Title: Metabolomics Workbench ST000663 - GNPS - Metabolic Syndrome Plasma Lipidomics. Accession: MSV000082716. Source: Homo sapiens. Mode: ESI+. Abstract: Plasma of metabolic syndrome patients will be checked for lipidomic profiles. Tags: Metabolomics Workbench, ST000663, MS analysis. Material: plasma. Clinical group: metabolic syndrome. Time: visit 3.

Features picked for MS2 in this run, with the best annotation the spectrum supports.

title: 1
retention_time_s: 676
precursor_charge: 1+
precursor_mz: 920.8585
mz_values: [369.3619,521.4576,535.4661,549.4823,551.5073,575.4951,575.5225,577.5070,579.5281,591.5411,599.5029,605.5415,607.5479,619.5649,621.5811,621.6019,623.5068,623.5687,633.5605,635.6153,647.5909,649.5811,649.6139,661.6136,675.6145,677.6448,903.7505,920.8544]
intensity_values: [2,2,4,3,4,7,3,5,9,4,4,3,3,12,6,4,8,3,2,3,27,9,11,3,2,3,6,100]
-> [M+NH4]+ of TG 55:1, C58H110O6 (rule-based lipid annotation).
Peak formulas, by exact mass: 521.4576 = C33H61O4+; 551.5073 = C35H67O4+; 575.5225 = C34H71O6+; 577.5070 = C36H67NO4+•; 605.5415 = C38H71NO4+•; 619.5649 = C40H75O4+; 621.5811 = C40H77O4+; 649.5811 = C41H77O5+; 649.6139 = C42H81O4+; 661.6136 = C43H81O4+; 677.6448 = C44H85O4+; 920.8544 = C58H114NO6+ precursor

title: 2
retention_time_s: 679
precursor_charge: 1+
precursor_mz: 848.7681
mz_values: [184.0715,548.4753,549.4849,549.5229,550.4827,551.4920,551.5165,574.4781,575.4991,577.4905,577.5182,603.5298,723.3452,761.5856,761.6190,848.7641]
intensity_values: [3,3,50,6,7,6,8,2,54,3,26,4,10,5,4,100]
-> [M+NH4]+ of TG 50:2, C53H98O6 (rule-based lipid annotation).
Peak formulas, by exact mass: 549.4849 = C35H65O4+; 549.5229 = C36H69O3+; 550.4827 = C34H64NO4+; 577.5182 = C37H69O4+; 848.7641 = C53H102NO6+ precursor

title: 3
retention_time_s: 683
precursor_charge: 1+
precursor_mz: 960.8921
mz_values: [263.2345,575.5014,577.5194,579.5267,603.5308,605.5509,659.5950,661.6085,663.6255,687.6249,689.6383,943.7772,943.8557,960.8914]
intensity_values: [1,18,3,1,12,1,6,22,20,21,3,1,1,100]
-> Level 3: TG 58:2 | C61H114O6 | [M+NH4]+.
Peak formulas, by exact mass: 575.5014 = C37H67O4+; 577.5194 = C37H69O4+; 603.5308 = C39H71O4+; 605.5509 = C39H73O4+; 659.5950 = C43H79O4+; 661.6085 = C43H81O4+; 663.6255 = C43H83O4+; 687.6249 = C45H83O4+; 960.8914 = C61H118NO6+ precursor

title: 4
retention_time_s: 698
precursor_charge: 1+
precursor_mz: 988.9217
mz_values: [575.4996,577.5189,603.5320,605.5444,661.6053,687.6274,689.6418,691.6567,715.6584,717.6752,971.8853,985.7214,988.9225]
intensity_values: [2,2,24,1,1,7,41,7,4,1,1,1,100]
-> [M+NH4]+ of TG 60:2, C63H118O6 (rule-based lipid annotation).
Peak formulas, by exact mass: 575.4996 = C37H67O4+; 603.5320 = C39H71O4+; 687.6274 = C45H83O4+; 689.6418 = C45H85O4+; 691.6567 = C45H87O4+; 715.6584 = C47H87O4+; 988.9225 = C63H122NO6+ precursor

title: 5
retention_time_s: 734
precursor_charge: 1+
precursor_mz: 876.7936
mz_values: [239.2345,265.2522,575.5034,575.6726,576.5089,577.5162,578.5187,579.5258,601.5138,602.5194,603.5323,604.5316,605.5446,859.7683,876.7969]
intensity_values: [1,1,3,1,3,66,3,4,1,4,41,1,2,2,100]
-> [M+NH4]+ of TG 52:2, C55H102O6 (rule-based lipid annotation).
Peak formulas, by exact mass: 577.5162 = C37H69O4+; 603.5323 = C39H71O4+; 876.7969 = C55H106NO6+ precursor

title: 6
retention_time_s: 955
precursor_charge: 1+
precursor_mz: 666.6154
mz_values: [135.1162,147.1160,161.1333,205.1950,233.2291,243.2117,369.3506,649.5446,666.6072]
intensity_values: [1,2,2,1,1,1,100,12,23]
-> [M+NH4]+ of CE 18:2, C45H76O2 (rule-based lipid annotation).
Peak formulas, by exact mass: 369.3506 = C27H45+
